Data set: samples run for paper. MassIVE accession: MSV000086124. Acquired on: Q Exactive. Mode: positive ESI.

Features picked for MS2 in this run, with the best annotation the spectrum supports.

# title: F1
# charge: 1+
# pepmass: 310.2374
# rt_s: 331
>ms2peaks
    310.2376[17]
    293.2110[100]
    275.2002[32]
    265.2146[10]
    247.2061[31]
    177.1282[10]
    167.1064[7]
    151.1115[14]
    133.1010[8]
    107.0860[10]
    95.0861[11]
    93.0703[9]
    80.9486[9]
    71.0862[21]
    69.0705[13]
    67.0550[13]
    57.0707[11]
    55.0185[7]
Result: Composition C18H32NO3+; not identified further. Estimated probability 1.00.
Peak formulas, by exact mass: 55.0185 = C3H3O+ | 57.0707 = C4H9+ | 67.0550 = C5H7+ | 69.0705 = C5H9+ | 71.0862 = C5H11+ | 93.0703 = C7H9+ | 95.0861 = C7H11+ | 107.0860 = C8H11+ | 133.1010 = C10H13+ loss of C8H19NO3 | 151.1115 = C10H15O+ loss of C8H17NO2 | 167.1064 = C10H15O2+ loss of C8H17NO | 177.1282 = C12H17O+ loss of C6H15NO2 | 247.2061 = C17H27O+ loss of CH5NO2 | 293.2110 = C18H29O3+ loss of NH3 | 310.2376 = precursor

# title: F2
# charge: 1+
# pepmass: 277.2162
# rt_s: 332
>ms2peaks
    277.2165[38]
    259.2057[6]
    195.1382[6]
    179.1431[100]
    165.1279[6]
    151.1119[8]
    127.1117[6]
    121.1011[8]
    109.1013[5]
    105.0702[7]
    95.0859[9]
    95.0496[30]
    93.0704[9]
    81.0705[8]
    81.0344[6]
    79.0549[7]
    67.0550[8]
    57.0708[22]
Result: Composition C18H29O2+; not identified further. Estimated probability 1.00.
Peak formulas, by exact mass: 57.0708 = C4H9+ | 67.0550 = C5H7+ | 79.0549 = C6H7+ loss of C12H22O2 | 81.0344 = C5H5O+ loss of C13H24O | 81.0705 = C6H9+ loss of C12H20O2 | 93.0704 = C7H9+ loss of C11H20O2 | 95.0496 = C6H7O+ loss of C12H22O | 95.0859 = C7H11+ loss of C11H18O2 | 105.0702 = C8H9+ loss of C10H20O2 | 109.1013 = C8H13+ loss of C10H16O2 | 121.1011 = C9H13+ loss of C9H16O2 | 127.1117 = C8H15O+ loss of C10H14O | 151.1119 = C10H15O+ loss of C8H14O | 165.1279 = C11H17O+ loss of C7H12O | 179.1431 = C12H19O+ loss of C6H10O | 195.1382 = C12H19O2+ loss of C6H10 | 259.2057 = C18H27O+ loss of H2O | 277.2165 = precursor

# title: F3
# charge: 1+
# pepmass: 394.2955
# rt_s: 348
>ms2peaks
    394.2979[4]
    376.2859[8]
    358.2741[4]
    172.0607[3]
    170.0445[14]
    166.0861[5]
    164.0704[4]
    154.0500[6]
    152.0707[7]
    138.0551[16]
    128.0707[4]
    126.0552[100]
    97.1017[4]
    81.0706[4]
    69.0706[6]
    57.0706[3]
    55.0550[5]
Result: Composition C23H40NO4+; not identified further. Estimated probability 0.99.
Peak formulas, by exact mass: 55.0550 = C4H7+ | 69.0706 = C5H9+ | 81.0706 = C6H9+ | 126.0552 = C6H8NO2+ | 138.0551 = C7H8NO2+ | 152.0707 = C8H10NO2+ | 154.0500 = C7H8NO3+ | 164.0704 = C9H10NO2+ | 166.0861 = C9H12NO2+ | 170.0445 = C7H8NO4+ | 358.2741 = C23H36NO2+ loss of 2 H2O | 376.2859 = C23H38NO3+ loss of H2O | 394.2979 = precursor

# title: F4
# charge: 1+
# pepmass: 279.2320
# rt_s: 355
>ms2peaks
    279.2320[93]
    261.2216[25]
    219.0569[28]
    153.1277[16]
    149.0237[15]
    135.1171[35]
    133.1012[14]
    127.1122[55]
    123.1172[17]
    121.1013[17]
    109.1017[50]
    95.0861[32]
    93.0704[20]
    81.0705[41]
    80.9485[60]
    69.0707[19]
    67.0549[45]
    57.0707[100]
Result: Composition C18H31O2+; not identified further. Estimated probability 1.00.
Peak formulas, by exact mass: 57.0707 = C4H9+ | 67.0549 = C5H7+ | 69.0707 = C5H9+ | 81.0705 = C6H9+ loss of C12H22O2 | 93.0704 = C7H9+ loss of C11H22O2 | 95.0861 = C7H11+ loss of C11H20O2 | 109.1017 = C8H13+ loss of C10H18O2 | 121.1013 = C9H13+ loss of C9H18O2 | 123.1172 = C9H15+ loss of C9H16O2 | 127.1122 = C8H15O+ loss of C10H16O | 133.1012 = C10H13+ loss of C8H18O2 | 135.1171 = C10H15+ loss of C8H16O2 | 153.1277 = C10H17O+ loss of C8H14O | 261.2216 = C18H29O+ loss of H2O | 279.2320 = precursor

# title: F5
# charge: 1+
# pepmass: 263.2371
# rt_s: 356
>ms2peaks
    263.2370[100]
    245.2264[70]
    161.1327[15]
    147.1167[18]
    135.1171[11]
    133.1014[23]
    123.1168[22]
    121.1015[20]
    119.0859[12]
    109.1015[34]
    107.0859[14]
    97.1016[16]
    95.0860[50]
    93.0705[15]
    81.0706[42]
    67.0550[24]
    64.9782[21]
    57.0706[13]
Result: Composition C18H31O+; not identified further. Estimated probability 1.00.
Peak formulas, by exact mass: 57.0706 = C4H9+ | 67.0550 = C5H7+ loss of C13H24O | 81.0706 = C6H9+ loss of C12H22O | 93.0705 = C7H9+ loss of C11H22O | 95.0860 = C7H11+ loss of C11H20O | 97.1016 = C7H13+ loss of C11H18O | 107.0859 = C8H11+ loss of C10H20O | 109.1015 = C8H13+ loss of C10H18O | 119.0859 = C9H11+ loss of C9H20O | 121.1015 = C9H13+ loss of C9H18O | 123.1168 = C9H15+ loss of C9H16O | 133.1014 = C10H13+ loss of C8H18O | 135.1171 = C10H15+ loss of C8H16O | 147.1167 = C11H15+ loss of C7H16O | 161.1327 = C12H17+ loss of C6H14O | 245.2264 = C18H29+ loss of H2O | 263.2370 = precursor

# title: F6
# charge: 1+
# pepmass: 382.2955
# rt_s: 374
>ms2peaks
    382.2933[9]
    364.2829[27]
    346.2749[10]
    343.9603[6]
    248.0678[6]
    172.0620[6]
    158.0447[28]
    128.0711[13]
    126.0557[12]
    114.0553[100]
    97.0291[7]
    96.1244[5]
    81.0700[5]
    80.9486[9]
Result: Composition C22H40NO4+; not identified further. Estimated probability 1.00.
Peak formulas, by exact mass: 81.0700 = C6H9+ | 97.0291 = C5H5O2+ | 114.0553 = C5H8NO2+ | 126.0557 = C6H8NO2+ | 128.0711 = C6H10NO2+ | 158.0447 = C6H8NO4+ | 172.0620 = C7H10NO4+ | 346.2749 = C22H36NO2+ loss of 2 H2O | 382.2933 = precursor

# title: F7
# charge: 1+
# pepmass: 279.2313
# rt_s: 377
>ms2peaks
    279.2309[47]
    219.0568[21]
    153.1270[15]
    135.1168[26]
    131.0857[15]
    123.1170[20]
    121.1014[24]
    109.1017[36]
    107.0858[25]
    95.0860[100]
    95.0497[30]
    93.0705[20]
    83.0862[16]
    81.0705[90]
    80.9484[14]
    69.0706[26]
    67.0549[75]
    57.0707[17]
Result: Composition C18H31O2+; not identified further. Estimated probability 1.00.
Peak formulas, by exact mass: 57.0707 = C4H9+ | 67.0549 = C5H7+ | 69.0706 = C5H9+ | 81.0705 = C6H9+ loss of C12H22O2 | 83.0862 = C6H11+ loss of C12H20O2 | 93.0705 = C7H9+ loss of C11H22O2 | 95.0497 = C6H7O+ loss of C12H24O | 95.0860 = C7H11+ loss of C11H20O2 | 107.0858 = C8H11+ loss of C10H20O2 | 109.1017 = C8H13+ loss of C10H18O2 | 121.1014 = C9H13+ loss of C9H18O2 | 123.1170 = C9H15+ loss of C9H16O2 | 131.0857 = C10H11+ loss of C8H20O2 | 135.1168 = C10H15+ loss of C8H16O2 | 153.1270 = C10H17O+ loss of C8H14O | 279.2309 = precursor

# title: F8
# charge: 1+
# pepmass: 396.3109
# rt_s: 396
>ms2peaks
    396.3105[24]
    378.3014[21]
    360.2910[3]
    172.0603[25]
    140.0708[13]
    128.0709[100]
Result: Composition C23H42NO4+; not identified further. Estimated probability 1.00.
Peak formulas, by exact mass: 128.0709 = C6H10NO2+ | 140.0708 = C7H10NO2+ | 172.0603 = C7H10NO4+ | 378.3014 = C23H40NO3+ loss of H2O | 396.3105 = precursor

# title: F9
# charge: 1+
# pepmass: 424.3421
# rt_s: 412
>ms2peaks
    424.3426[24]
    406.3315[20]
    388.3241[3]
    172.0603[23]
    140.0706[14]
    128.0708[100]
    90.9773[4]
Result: Composition C25H46NO4+; not identified further. Estimated probability 1.00.
Peak formulas, by exact mass: 128.0708 = C6H10NO2+ | 140.0706 = C7H10NO2+ | 172.0603 = C7H10NO4+ | 406.3315 = C25H44NO3+ loss of H2O | 424.3426 = precursor

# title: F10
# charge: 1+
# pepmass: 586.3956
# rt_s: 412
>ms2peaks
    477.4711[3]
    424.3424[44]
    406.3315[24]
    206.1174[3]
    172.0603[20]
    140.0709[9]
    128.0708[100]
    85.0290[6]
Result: C31H56NO9+; most likely C31H55NO9 as [M+H]+. No structure assigned. Estimated probability 0.96.
Structure candidates for C31H55NO9 [M+H]+, most likely first: 41% epicoccamide D, CC(CCCCCCCCCCCCCCCCOC1OC(CO)C(O)C(O)C1O)C(O)=C1C(=O)C(C)N(C)C1=O | 59% something else
Peak formulas, by exact mass: 85.0290 = C4H5O2+ | 128.0708 = C6H10NO2+ | 140.0709 = C7H10NO2+ | 172.0603 = C7H10NO4+ | 406.3315 = C25H44NO3+ loss of C6H12O6 | 424.3424 = C25H46NO4+ loss of C6H10O5

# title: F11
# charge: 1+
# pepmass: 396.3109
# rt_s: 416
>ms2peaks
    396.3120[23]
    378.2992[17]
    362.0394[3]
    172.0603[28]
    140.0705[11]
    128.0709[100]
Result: Composition C23H42NO4+; not identified further. Estimated probability 1.00.
Peak formulas, by exact mass: 128.0709 = C6H10NO2+ | 140.0705 = C7H10NO2+ | 172.0603 = C7H10NO4+ | 396.3120 = precursor

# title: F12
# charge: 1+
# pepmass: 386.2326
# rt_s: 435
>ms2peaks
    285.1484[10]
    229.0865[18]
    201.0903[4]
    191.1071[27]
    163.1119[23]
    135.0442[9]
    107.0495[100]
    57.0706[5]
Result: C23H32NO4+; most likely C23H28O4 as [M+NH4]+. No structure assigned. Likely class: Benzene and substituted derivatives. Estimated probability 0.91.
Structure candidates for C23H28O4 [M+NH4]+, most likely first: 12% CC(C)(C)c1cc(C=O)cc(Cc2cc(C=O)cc(C(C)(C)C)c2O)c1O | 3% CC(C)(C)c1cc(Cc2ccc(OC=O)c(C(C)(C)C)c2)ccc1OC=O (in silico) | 85% something else
Peak formulas, by exact mass: 57.0706 = C4H9+ | 107.0495 = C7H7O+ | 135.0442 = C8H7O2+ | 163.1119 = C11H15O+ | 191.1071 = C12H15O2+ loss of C11H17NO2 | 229.0865 = C14H13O3+ loss of C9H19NO | 285.1484 = C18H21O3+ loss of C5H11NO

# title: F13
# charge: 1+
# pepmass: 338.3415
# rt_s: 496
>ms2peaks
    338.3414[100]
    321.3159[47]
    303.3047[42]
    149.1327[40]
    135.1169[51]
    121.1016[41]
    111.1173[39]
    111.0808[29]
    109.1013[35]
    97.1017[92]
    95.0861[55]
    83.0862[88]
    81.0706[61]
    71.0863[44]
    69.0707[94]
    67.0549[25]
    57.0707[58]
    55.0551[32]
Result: FA 22:1 amide, C22H43NO, [M+H]+ (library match).
Peak formulas, by exact mass: 55.0551 = C4H7+ | 57.0707 = C4H9+ | 67.0549 = C5H7+ | 69.0707 = C5H9+ | 71.0863 = C5H11+ | 81.0706 = C6H9+ | 83.0862 = C6H11+ | 95.0861 = C7H11+ | 97.1017 = C7H13+ | 109.1013 = C8H13+ | 111.0808 = C7H11O+ | 111.1173 = C8H15+ | 121.1016 = C9H13+ | 135.1169 = C10H15+ | 149.1327 = C11H17+ loss of C11H27NO | 303.3047 = C22H39+ loss of H2O + NH3 | 321.3159 = C22H41O+ loss of NH3 | 338.3414 = precursor

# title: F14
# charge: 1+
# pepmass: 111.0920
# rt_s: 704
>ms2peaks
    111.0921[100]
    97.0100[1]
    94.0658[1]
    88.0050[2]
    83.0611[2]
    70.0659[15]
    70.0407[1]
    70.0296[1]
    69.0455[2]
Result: Composition C6H11N2+; not identified further. Estimated probability 0.99.
Peak formulas, by exact mass: 69.0455 = C3H5N2+ loss of C3H6 | 70.0659 = C4H8N+ loss of C2H3N | 83.0611 = C4H7N2+ loss of C2H4 | 94.0658 = C6H8N+ loss of NH3 | 111.0921 = precursor

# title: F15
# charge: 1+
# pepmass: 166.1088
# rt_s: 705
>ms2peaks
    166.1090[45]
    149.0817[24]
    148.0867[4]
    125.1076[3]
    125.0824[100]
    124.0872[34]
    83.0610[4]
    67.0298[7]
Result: Composition C7H12N5+; not identified further. Estimated probability 1.00.
Peak formulas, by exact mass: 67.0298 = C3H3N2+ loss of C4H9N3 | 83.0610 = C4H7N2+ loss of C3H5N3 | 124.0872 = C6H10N3+ loss of CH2N2 | 125.0824 = C5H9N4+ loss of C2H3N | 149.0817 = C7H9N4+ loss of NH3 | 166.1090 = precursor

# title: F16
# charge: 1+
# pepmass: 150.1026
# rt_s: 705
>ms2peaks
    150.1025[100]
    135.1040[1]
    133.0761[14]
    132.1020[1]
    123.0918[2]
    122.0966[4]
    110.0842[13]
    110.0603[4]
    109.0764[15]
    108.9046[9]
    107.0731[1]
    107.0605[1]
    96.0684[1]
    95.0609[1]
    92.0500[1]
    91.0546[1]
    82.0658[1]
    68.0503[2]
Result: Composition C8H12N3+; not identified further. Estimated probability 1.00.
Peak formulas, by exact mass: 68.0503 = C4H6N+ loss of C4H6N2 | 82.0658 = C5H8N+ loss of C3H4N2 | 91.0546 = C7H7+ loss of CH5N3 | 92.0500 = C6H6N+ loss of C2H6N2 | 95.0609 = C5H7N2+ loss of C3H5N | 107.0605 = C6H7N2+ loss of C2H5N | 109.0764 = C6H9N2+ loss of C2H3N | 123.0918 = C7H11N2+ loss of HCN | 133.0761 = C8H9N2+ loss of NH3 | 150.1025 = precursor

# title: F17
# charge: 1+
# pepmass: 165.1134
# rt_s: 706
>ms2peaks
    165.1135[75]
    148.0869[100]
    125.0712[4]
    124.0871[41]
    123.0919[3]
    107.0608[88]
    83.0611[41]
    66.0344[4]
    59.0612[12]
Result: Composition C8H13N4+; not identified further. Estimated probability 1.00.
Peak formulas, by exact mass: 59.0612 = C2H7N2+ loss of C6H6N2 | 83.0611 = C4H7N2+ loss of C4H6N2 | 107.0608 = C6H7N2+ loss of C2H6N2 | 124.0871 = C6H10N3+ loss of C2H3N | 148.0869 = C8H10N3+ loss of NH3 | 165.1135 = precursor

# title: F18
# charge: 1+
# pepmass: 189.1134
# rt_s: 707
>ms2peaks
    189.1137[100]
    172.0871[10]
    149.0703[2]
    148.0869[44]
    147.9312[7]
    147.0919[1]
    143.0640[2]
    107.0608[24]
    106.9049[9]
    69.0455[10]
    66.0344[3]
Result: Composition C10H13N4+; not identified further. Estimated probability 0.99.
Peak formulas, by exact mass: 66.0344 = C4H4N+ loss of C6H9N3 | 69.0455 = C3H5N2+ loss of C7H8N2 | 107.0608 = C6H7N2+ loss of C4H6N2 | 148.0869 = C8H10N3+ loss of C2H3N | 172.0871 = C10H10N3+ loss of NH3 | 189.1137 = precursor
